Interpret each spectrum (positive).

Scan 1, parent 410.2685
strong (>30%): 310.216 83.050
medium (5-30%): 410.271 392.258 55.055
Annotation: The ion is C26H36NO3+. Estimated probability 0.98. It comes off at 373 s.
Peak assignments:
  55.055 = C4H7+
  83.050 = C5H7O+
  310.216 = C21H28NO+
  392.258 = C26H34NO2+
  410.271 = C26H36NO3+ (precursor)

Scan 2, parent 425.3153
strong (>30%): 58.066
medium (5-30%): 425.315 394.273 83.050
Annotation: C27H41N2O2+; most likely C27H40N2O2 as [M+H]+. No structure assigned. Estimated probability 0.93. It comes off at 373 s.
Structure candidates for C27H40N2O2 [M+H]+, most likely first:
  0.10 CNC(C)C1CCC2C3CC=C4C(=O)C(NC(=O)C=C(C)C)=CCC4(C)C3CCC12C (in silico)
  0.03 CC=C(C)C(=O)NC1=CCC2(C)C(CCC3C4=CCC(C(C)NC)C4(C)CCC32)C1=O (in silico)
  0.87 not listed
Peak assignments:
  58.066 = C3H8N+
  83.050 = C5H7O+
  394.273 = C26H36NO2+
  425.315 = C27H41N2O2+ (precursor)

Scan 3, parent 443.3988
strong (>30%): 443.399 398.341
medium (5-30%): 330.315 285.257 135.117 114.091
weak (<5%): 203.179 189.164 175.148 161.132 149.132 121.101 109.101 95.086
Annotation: C29H51N2O+; most likely C29H50N2O as [M+H]+. No structure assigned. Estimated probability 0.94. It comes off at 373 s.
Structure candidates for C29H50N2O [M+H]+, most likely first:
  0.50 Pachysamine B, CC(C)=CC(=O)N(C)C1CCC2(C)C(CCC3C2CCC2(C)C3CCC2C(C)N(C)C)C1
  0.50 not listed
Peak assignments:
  95.086 = C7H11+
  109.101 = C8H13+
  114.091 = C6H12NO+
  121.101 = C9H13+
  135.117 = C10H15+
  149.132 = C11H17+
  161.132 = C12H17+
  175.148 = C13H19+
  189.164 = C14H21+
  203.179 = C15H23+
  285.257 = C21H33+
  330.315 = C23H40N+
  398.341 = C27H44NO+
  443.399 = C29H51N2O+ (precursor)

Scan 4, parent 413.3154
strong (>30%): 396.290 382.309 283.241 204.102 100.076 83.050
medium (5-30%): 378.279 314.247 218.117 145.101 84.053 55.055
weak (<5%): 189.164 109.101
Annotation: Tentative composition C26H41N2O2+. Estimated probability 0.83. It comes off at 373 s.
Peak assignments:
  55.055 = C4H7+
  83.050 = C5H7O+
  100.076 = C5H10NO+
  109.101 = C8H13+
  145.101 = C11H13+
  189.164 = C14H21+
  204.102 = C12H14NO2+
  218.117 = C13H16NO2+
  283.241 = C21H31+
  314.247 = C21H32NO+
  378.279 = C26H36NO+
  396.290 = C26H38NO2+

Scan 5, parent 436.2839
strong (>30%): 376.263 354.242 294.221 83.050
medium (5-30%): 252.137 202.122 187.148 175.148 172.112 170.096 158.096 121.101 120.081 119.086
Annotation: The ion is C28H38NO3+. Estimated probability 0.99. It comes off at 373 s.
Peak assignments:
  83.050 = C5H7O+
  119.086 = C9H11+
  120.081 = C8H10N+
  121.101 = C9H13+
  158.096 = C11H12N+
  170.096 = C12H12N+
  172.112 = C12H14N+
  175.148 = C13H19+
  187.148 = C14H19+
  202.122 = C13H16NO+
  294.221 = C21H28N+
  354.242 = C23H32NO2+
  376.263 = C26H34NO+

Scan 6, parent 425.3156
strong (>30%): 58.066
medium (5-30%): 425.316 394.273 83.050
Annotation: C27H41N2O2+; most likely C27H40N2O2 as [M+H]+. No structure assigned. Estimated probability 0.93. It comes off at 374 s.
Structure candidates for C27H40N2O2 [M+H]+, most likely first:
  0.10 CNC(C)C1CCC2C3CC=C4C(=O)C(NC(=O)C=C(C)C)=CCC4(C)C3CCC12C (in silico)
  0.03 CC=C(C)C(=O)NC1=CCC2(C)C(CCC3C4=CCC(C(C)NC)C4(C)CCC32)C1=O (in silico)
  0.87 not listed
Peak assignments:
  58.066 = C3H8N+
  83.050 = C5H7O+
  394.273 = C26H36NO2+
  425.316 = C27H41N2O2+ (precursor)

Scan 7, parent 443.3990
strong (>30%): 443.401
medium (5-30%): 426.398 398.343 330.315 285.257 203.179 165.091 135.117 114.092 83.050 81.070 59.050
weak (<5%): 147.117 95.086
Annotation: C29H51N2O+; most likely C29H50N2O as [M+H]+. No structure assigned. Likely class: Steroids and steroid derivatives. Estimated probability 0.97. It comes off at 374 s.
Structure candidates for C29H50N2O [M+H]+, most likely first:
  0.50 Pachysamine B, CC(C)=CC(=O)N(C)C1CCC2(C)C(CCC3C2CCC2(C)C3CCC2C(C)N(C)C)C1
  0.50 not listed
Peak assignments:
  59.050 = C3H7O+
  81.070 = C6H9+
  83.050 = C5H7O+
  95.086 = C7H11+
  114.092 = C6H12NO+
  135.117 = C10H15+
  147.117 = C11H15+
  203.179 = C15H23+
  285.257 = C21H33+
  330.315 = C23H40N+
  426.398 = C29H50N2+•
  443.401 = C29H51N2O+ (precursor)

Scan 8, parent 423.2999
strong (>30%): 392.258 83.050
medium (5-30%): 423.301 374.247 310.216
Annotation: C27H39N2O2+; most likely C27H38N2O2 as [M+H]+. No structure assigned. Estimated probability 0.93. It comes off at 375 s.
Structure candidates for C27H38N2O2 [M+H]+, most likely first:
  0.11 CC=C(C)C(=O)NC1=CCC2(C)C(=CCC3C2CCC2(C)C(C(C)NC)=CCC32)C1=O (in silico)
  0.89 not listed
Peak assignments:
  83.050 = C5H7O+
  310.216 = C21H28NO+
  374.247 = C26H32NO+
  392.258 = C26H34NO2+
  423.301 = C27H39N2O2+ (precursor)

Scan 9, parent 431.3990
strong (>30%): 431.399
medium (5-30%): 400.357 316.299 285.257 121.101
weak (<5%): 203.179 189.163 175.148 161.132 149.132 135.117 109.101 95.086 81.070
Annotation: C28H51N2O+; most likely C28H50N2O as [M+H]+. No structure assigned. Likely class: Steroids and steroid derivatives. Estimated probability 0.99. It comes off at 375 s.
Structure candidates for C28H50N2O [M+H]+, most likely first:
  0.19 CNC(C)C1CCC2C3CCC4CC(N(C)C(=O)CC(C)C)CCC4(C)C3CCC12C (in silico)
  0.81 not listed
Peak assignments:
  81.070 = C6H9+
  95.086 = C7H11+
  109.101 = C8H13+
  121.101 = C9H13+
  135.117 = C10H15+
  149.132 = C11H17+
  161.132 = C12H17+
  175.148 = C13H19+
  189.163 = C14H21+
  203.179 = C15H23+
  285.257 = C21H33+
  316.299 = C22H38N+
  400.357 = C27H46NO+
  431.399 = C28H51N2O+ (precursor)

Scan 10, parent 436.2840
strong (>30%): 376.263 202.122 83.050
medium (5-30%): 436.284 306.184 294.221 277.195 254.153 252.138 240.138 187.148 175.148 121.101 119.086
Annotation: The ion is C28H38NO3+. Estimated probability 0.99. It comes off at 375 s.
Peak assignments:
  83.050 = C5H7O+
  119.086 = C9H11+
  121.101 = C9H13+
  175.148 = C13H19+
  187.148 = C14H19+
  202.122 = C13H16NO+
  240.138 = C16H18NO+
  252.138 = C17H18NO+
  254.153 = C17H20NO+
  277.195 = C21H25+
  294.221 = C21H28N+
  306.184 = C21H24NO+
  376.263 = C26H34NO+
  436.284 = C28H38NO3+ (precursor)

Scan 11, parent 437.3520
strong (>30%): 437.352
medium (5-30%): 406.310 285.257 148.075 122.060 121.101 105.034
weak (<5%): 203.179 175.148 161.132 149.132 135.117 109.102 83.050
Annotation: C29H45N2O+; most likely C29H44N2O as [M+H]+. No structure assigned. Likely class: Steroids and steroid derivatives. Estimated probability 1.00. It comes off at 376 s.
Structure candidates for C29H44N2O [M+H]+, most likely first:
  0.13 CNC1CCC2(C)C(CCC3C2CCC2(C)C(C(C)NC(=O)c4ccccc4)CCC32)C1 (in silico)
  0.13 CNC(C)C1CCC2C3CCC4CC(NC(=O)c5ccccc5)CCC4(C)C3CCC12C
  0.74 not listed
Peak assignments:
  83.050 = C5H7O+
  105.034 = C7H5O+
  109.102 = C8H13+
  121.101 = C9H13+
  122.060 = C7H8NO+
  135.117 = C10H15+
  148.075 = C9H10NO+
  149.132 = C11H17+
  161.132 = C12H17+
  175.148 = C13H19+
  203.179 = C15H23+
  285.257 = C21H33+
  406.310 = C28H40NO+
  437.352 = C29H45N2O+ (precursor)

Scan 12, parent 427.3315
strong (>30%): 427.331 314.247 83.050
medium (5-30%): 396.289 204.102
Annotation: C27H43N2O2+; most likely C27H42N2O2 as [M+H]+. No structure assigned. Likely class: Steroids and steroid derivatives. Estimated probability 0.96. It comes off at 376 s.
Structure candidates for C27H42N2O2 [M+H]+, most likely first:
  0.12 CNC(C)C1CCC2C3CCC4C(=O)C(NC(=O)C=C(C)C)=CCC4(C)C3CCC12C (in silico)
  0.07 CC=C(C)C(=O)NC1=CCC2(C)C(CCC3C2CCC2(C)C(C(C)NC)CCC32)C1=O (in silico)
  0.81 not listed
Peak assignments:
  83.050 = C5H7O+
  204.102 = C12H14NO2+
  314.247 = C21H32NO+
  396.289 = C26H38NO2+
  427.331 = C27H43N2O2+ (precursor)

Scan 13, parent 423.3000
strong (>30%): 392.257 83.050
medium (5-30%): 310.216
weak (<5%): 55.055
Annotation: C27H39N2O2+; most likely C27H38N2O2 as [M+H]+. No structure assigned. Likely class: Steroids and steroid derivatives. Estimated probability 0.93. It comes off at 376 s.
Structure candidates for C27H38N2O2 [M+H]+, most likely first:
  0.11 CC=C(C)C(=O)NC1=CCC2(C)C(=CCC3C2CCC2(C)C(C(C)NC)=CCC32)C1=O (in silico)
  0.89 not listed
Peak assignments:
  55.055 = C4H7+
  83.050 = C5H7O+
  310.216 = C21H28NO+
  392.257 = C26H34NO2+

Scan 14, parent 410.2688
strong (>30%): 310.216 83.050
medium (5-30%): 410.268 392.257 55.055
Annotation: The ion is C26H36NO3+. Estimated probability 0.98. It comes off at 376 s.
Peak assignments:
  55.055 = C4H7+
  83.050 = C5H7O+
  310.216 = C21H28NO+
  392.257 = C26H34NO2+
  410.268 = C26H36NO3+ (precursor)

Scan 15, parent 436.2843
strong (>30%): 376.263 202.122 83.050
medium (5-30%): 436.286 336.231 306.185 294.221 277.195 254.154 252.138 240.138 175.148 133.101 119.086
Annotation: The ion is C28H38NO3+. Estimated probability 0.99. It comes off at 376 s.
Peak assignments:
  83.050 = C5H7O+
  119.086 = C9H11+
  133.101 = C10H13+
  175.148 = C13H19+
  202.122 = C13H16NO+
  240.138 = C16H18NO+
  252.138 = C17H18NO+
  254.154 = C17H20NO+
  277.195 = C21H25+
  294.221 = C21H28N+
  306.185 = C21H24NO+
  376.263 = C26H34NO+
  436.286 = C28H38NO3+ (precursor)

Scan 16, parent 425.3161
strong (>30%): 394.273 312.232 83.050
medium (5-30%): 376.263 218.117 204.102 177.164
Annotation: C27H41N2O2+; most likely C27H40N2O2 as [M+H]+. No structure assigned. Estimated probability 0.95. It comes off at 377 s.
Structure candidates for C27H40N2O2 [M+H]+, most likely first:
  0.18 2,3-dehydrosarsalignone, CC=C(C)C(=O)NC1=CCC2(C)C(=CCC3C2CCC2(C)C(C(C)NC)CCC32)C1=O
  0.04 CNC(C)C1CCC2C3CC=C4C(=O)C(NC(=O)C=C(C)C)=CCC4(C)C3CCC12C (in silico)
  0.78 not listed
Peak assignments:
  83.050 = C5H7O+
  177.164 = C13H21+
  204.102 = C12H14NO2+
  218.117 = C13H16NO2+
  312.232 = C21H30NO+
  376.263 = C26H34NO+
  394.273 = C26H36NO2+

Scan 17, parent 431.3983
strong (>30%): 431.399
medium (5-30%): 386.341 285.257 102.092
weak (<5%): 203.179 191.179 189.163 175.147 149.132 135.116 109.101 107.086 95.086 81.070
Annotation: C28H51N2O+; most likely C28H50N2O as [M+H]+. No structure assigned. Estimated probability 0.98. It comes off at 377 s.
Peak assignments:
  81.070 = C6H9+
  95.086 = C7H11+
  102.092 = C5H12NO+
  107.086 = C8H11+
  109.101 = C8H13+
  135.116 = C10H15+
  149.132 = C11H17+
  175.147 = C13H19+
  189.163 = C14H21+
  191.179 = C14H23+
  203.179 = C15H23+
  285.257 = C21H33+
  386.341 = C26H44NO+
  431.399 = C28H51N2O+ (precursor)

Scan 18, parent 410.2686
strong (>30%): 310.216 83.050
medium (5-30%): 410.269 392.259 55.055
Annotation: The ion is C26H36NO3+. Estimated probability 0.98. It comes off at 377 s.
Peak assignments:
  55.055 = C4H7+
  83.050 = C5H7O+
  310.216 = C21H28NO+
  392.259 = C26H34NO2+
  410.269 = C26H36NO3+ (precursor)

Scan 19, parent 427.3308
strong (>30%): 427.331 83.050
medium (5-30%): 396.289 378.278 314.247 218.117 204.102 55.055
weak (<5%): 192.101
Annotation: C27H43N2O2+; most likely C27H42N2O2 as [M+H]+. No structure assigned. Estimated probability 0.96. It comes off at 378 s.
Structure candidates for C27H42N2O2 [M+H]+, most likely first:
  0.12 CNC(C)C1CCC2C3CCC4C(=O)C(NC(=O)C=C(C)C)=CCC4(C)C3CCC12C (in silico)
  0.07 CC=C(C)C(=O)NC1=CCC2(C)C(CCC3C2CCC2(C)C(C(C)NC)CCC32)C1=O (in silico)
  0.81 not listed
Peak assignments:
  55.055 = C4H7+
  83.050 = C5H7O+
  192.101 = C11H14NO2+
  204.102 = C12H14NO2+
  218.117 = C13H16NO2+
  314.247 = C21H32NO+
  396.289 = C26H38NO2+
  427.331 = C27H43N2O2+ (precursor)

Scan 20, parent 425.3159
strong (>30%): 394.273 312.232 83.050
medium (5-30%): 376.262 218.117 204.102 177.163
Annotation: C27H41N2O2+; most likely C27H40N2O2 as [M+H]+. No structure assigned. Likely class: Steroids and steroid derivatives. Estimated probability 0.95. It comes off at 378 s.
Structure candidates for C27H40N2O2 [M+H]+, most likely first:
  0.18 2,3-dehydrosarsalignone, CC=C(C)C(=O)NC1=CCC2(C)C(=CCC3C2CCC2(C)C(C(C)NC)CCC32)C1=O
  0.04 CNC(C)C1CCC2C3CC=C4C(=O)C(NC(=O)C=C(C)C)=CCC4(C)C3CCC12C (in silico)
  0.78 not listed
Peak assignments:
  83.050 = C5H7O+
  177.163 = C13H21+
  204.102 = C12H14NO2+
  218.117 = C13H16NO2+
  312.232 = C21H30NO+
  376.262 = C26H34NO+
  394.273 = C26H36NO2+

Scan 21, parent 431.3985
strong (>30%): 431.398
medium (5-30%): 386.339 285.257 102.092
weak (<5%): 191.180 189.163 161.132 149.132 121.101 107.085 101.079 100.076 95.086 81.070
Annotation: C28H51N2O+; most likely C28H50N2O as [M+H]+. No structure assigned. Estimated probability 0.97. It comes off at 378 s.
Peak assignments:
  81.070 = C6H9+
  95.086 = C7H11+
  100.076 = C5H10NO+
  102.092 = C5H12NO+
  107.085 = C8H11+
  121.101 = C9H13+
  149.132 = C11H17+
  161.132 = C12H17+
  189.163 = C14H21+
  191.180 = C14H23+
  285.257 = C21H33+
  431.398 = C28H51N2O+ (precursor)

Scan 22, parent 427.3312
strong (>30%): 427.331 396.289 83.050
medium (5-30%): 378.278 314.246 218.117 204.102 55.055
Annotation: C27H43N2O2+; most likely C27H42N2O2 as [M+H]+. No structure assigned. Estimated probability 0.95. It comes off at 379 s.
Structure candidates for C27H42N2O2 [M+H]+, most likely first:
  0.12 CNC(C)C1CCC2C3CCC4C(=O)C(NC(=O)C=C(C)C)=CCC4(C)C3CCC12C (in silico)
  0.07 CC=C(C)C(=O)NC1=CCC2(C)C(CCC3C2CCC2(C)C(C(C)NC)CCC32)C1=O (in silico)
  0.81 not listed
Peak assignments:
  55.055 = C4H7+
  83.050 = C5H7O+
  204.102 = C12H14NO2+
  218.117 = C13H16NO2+
  378.278 = C26H36NO+
  396.289 = C26H38NO2+
  427.331 = C27H43N2O2+ (precursor)

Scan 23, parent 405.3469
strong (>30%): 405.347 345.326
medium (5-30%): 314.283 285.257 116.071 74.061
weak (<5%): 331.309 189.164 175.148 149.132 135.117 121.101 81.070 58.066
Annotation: C25H45N2O2+; most likely C25H44N2O2 as [M+H]+. No structure assigned. Estimated probability 0.98. It comes off at 379 s.
Peak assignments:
  58.066 = C3H8N+
  74.061 = C3H8NO+
  81.070 = C6H9+
  116.071 = C5H10NO2+
  121.101 = C9H13+
  135.117 = C10H15+
  149.132 = C11H17+
  175.148 = C13H19+
  189.164 = C14H21+
  285.257 = C21H33+
  314.283 = C22H36N+
  345.326 = C23H41N2+
  405.347 = C25H45N2O2+ (precursor)

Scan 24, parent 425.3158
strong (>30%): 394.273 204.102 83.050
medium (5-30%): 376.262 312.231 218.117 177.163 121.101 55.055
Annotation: C27H41N2O2+; most likely C27H40N2O2 as [M+H]+. No structure assigned. Estimated probability 0.94. It comes off at 380 s.
Structure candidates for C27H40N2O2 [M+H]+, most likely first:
  0.18 2,3-dehydrosarsalignone, CC=C(C)C(=O)NC1=CCC2(C)C(=CCC3C2CCC2(C)C(C(C)NC)CCC32)C1=O
  0.04 CNC(C)C1CCC2C3CC=C4C(=O)C(NC(=O)C=C(C)C)=CCC4(C)C3CCC12C (in silico)
  0.78 not listed
Peak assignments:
  55.055 = C4H7+
  83.050 = C5H7O+
  121.101 = C9H13+
  177.163 = C13H21+
  204.102 = C12H14NO2+
  218.117 = C13H16NO2+
  376.262 = C26H34NO+
  394.273 = C26H36NO2+

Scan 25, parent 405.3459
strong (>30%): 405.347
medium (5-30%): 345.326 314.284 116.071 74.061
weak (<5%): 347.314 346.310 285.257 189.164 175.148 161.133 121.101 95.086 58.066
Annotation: C25H45N2O2+; most likely C25H44N2O2 as [M+H]+. No structure assigned. Estimated probability 0.96. It comes off at 380 s.
Peak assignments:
  58.066 = C3H8N+
  74.061 = C3H8NO+
  95.086 = C7H11+
  116.071 = C5H10NO2+
  121.101 = C9H13+
  161.133 = C12H17+
  175.148 = C13H19+
  189.164 = C14H21+
  285.257 = C21H33+
  314.284 = C22H36N+
  345.326 = C23H41N2+
  346.310 = C23H40NO+
  405.347 = C25H45N2O2+ (precursor)

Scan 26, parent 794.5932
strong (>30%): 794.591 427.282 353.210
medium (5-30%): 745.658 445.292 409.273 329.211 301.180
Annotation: Unassigned. It comes off at 381 s.

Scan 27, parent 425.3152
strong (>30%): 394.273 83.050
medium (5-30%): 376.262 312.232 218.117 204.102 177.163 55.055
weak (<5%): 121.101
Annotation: C27H41N2O2+; most likely C27H40N2O2 as [M+H]+. No structure assigned. Estimated probability 0.94. It comes off at 381 s.
Structure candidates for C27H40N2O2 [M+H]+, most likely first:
  0.18 2,3-dehydrosarsalignone, CC=C(C)C(=O)NC1=CCC2(C)C(=CCC3C2CCC2(C)C(C(C)NC)CCC32)C1=O
  0.04 CNC(C)C1CCC2C3CC=C4C(=O)C(NC(=O)C=C(C)C)=CCC4(C)C3CCC12C (in silico)
  0.78 not listed
Peak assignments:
  55.055 = C4H7+
  83.050 = C5H7O+
  121.101 = C9H13+
  177.163 = C13H21+
  204.102 = C12H14NO2+
  218.117 = C13H16NO2+
  312.232 = C21H30NO+
  394.273 = C26H36NO2+

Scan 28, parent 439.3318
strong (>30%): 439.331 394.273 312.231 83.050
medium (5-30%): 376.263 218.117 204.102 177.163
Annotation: C28H43N2O2+; most likely C28H42N2O2 as [M+H]+. No structure assigned. Estimated probability 0.95. It comes off at 382 s.
Structure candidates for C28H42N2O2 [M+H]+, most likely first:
  0.10 CC(C)=CC(=O)NC1=CCC2(C)C(CCC3C4CC=C(C(C)N(C)C)C4(C)CCC32)C1=O
  0.09 CC=C(C)C(=O)NC1=CCC2(C)C(=CCC3C2CCC2(C)C3CCC2C(C)N(C)C)C1=O
  0.81 not listed
Peak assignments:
  83.050 = C5H7O+
  177.163 = C13H21+
  204.102 = C12H14NO2+
  218.117 = C13H16NO2+
  312.231 = C21H30NO+
  376.263 = C26H34NO+
  394.273 = C26H36NO2+
  439.331 = C28H43N2O2+ (precursor)

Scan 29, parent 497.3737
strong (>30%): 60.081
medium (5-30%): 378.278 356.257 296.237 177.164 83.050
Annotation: Unassigned. It comes off at 382 s.

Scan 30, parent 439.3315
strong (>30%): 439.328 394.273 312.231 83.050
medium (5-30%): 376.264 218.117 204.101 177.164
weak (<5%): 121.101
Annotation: C28H43N2O2+; most likely C28H42N2O2 as [M+H]+. No structure assigned. Likely class: Steroids and steroid derivatives. Estimated probability 0.95. It comes off at 383 s.
Structure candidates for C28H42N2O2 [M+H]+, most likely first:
  0.10 CC(C)=CC(=O)NC1=CCC2(C)C(CCC3C4CC=C(C(C)N(C)C)C4(C)CCC32)C1=O
  0.09 CC=C(C)C(=O)NC1=CCC2(C)C(=CCC3C2CCC2(C)C3CCC2C(C)N(C)C)C1=O
  0.81 not listed
Peak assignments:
  83.050 = C5H7O+
  121.101 = C9H13+
  177.164 = C13H21+
  204.101 = C12H14NO2+
  218.117 = C13H16NO2+
  312.231 = C21H30NO+
  376.264 = C26H34NO+
  394.273 = C26H36NO2+
  439.328 = C28H43N2O2+ (precursor)

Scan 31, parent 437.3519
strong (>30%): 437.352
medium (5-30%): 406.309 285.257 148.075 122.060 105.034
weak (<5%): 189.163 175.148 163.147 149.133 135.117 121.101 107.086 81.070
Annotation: C29H45N2O+; most likely C29H44N2O as [M+H]+. No structure assigned. Likely class: Steroids and steroid derivatives. Estimated probability 0.99. It comes off at 384 s.
Structure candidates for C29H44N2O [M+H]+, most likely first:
  0.13 CNC1CCC2(C)C(CCC3C2CCC2(C)C(C(C)NC(=O)c4ccccc4)CCC32)C1 (in silico)
  0.13 CNC(C)C1CCC2C3CCC4CC(NC(=O)c5ccccc5)CCC4(C)C3CCC12C
  0.74 not listed
Peak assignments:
  81.070 = C6H9+
  105.034 = C7H5O+
  107.086 = C8H11+
  121.101 = C9H13+
  122.060 = C7H8NO+
  135.117 = C10H15+
  148.075 = C9H10NO+
  149.133 = C11H17+
  163.147 = C12H19+
  175.148 = C13H19+
  189.163 = C14H21+
  285.257 = C21H33+
  406.309 = C28H40NO+
  437.352 = C29H45N2O+ (precursor)

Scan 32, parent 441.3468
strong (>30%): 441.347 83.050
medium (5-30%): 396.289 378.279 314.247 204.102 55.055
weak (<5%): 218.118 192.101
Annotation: C28H45N2O2+; most likely C28H44N2O2 as [M+H]+. No structure assigned. Estimated probability 0.91. It comes off at 385 s.
Structure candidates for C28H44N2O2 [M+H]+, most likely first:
  0.17 Pachysamine M, CC(C)=CC(=O)NC1=CCC2(C)C(CCC3C2CCC2(C)C3CCC2C(C)N(C)C)C1=O
  0.16 CC=C(C)C(=O)NC1=CCC2(C)C(CCC3C2CCC2(C)C3CCC2C(C)N(C)C)C1=O
  0.67 not listed
Peak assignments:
  55.055 = C4H7+
  83.050 = C5H7O+
  192.101 = C11H14NO2+
  204.102 = C12H14NO2+
  218.118 = C13H16NO2+
  314.247 = C21H32NO+
  378.279 = C26H36NO+
  396.289 = C26H38NO2+
  441.347 = C28H45N2O2+ (precursor)

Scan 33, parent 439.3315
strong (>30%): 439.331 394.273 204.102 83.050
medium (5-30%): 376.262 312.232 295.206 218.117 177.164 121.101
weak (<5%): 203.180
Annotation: C28H43N2O2+; most likely C28H42N2O2 as [M+H]+. No structure assigned. Estimated probability 0.95. It comes off at 386 s.
Structure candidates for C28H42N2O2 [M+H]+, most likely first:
  0.10 CC(C)=CC(=O)NC1=CCC2(C)C(CCC3C4CC=C(C(C)N(C)C)C4(C)CCC32)C1=O
  0.09 CC=C(C)C(=O)NC1=CCC2(C)C(=CCC3C2CCC2(C)C3CCC2C(C)N(C)C)C1=O
  0.81 not listed
Peak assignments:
  83.050 = C5H7O+
  121.101 = C9H13+
  177.164 = C13H21+
  203.180 = C15H23+
  204.102 = C12H14NO2+
  218.117 = C13H16NO2+
  295.206 = C21H27O+
  312.232 = C21H30NO+
  376.262 = C26H34NO+
  394.273 = C26H36NO2+
  439.331 = C28H43N2O2+ (precursor)

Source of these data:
Organism: Sarcococca ruscifolia
Acquired on: Orbitrap Fusion
Run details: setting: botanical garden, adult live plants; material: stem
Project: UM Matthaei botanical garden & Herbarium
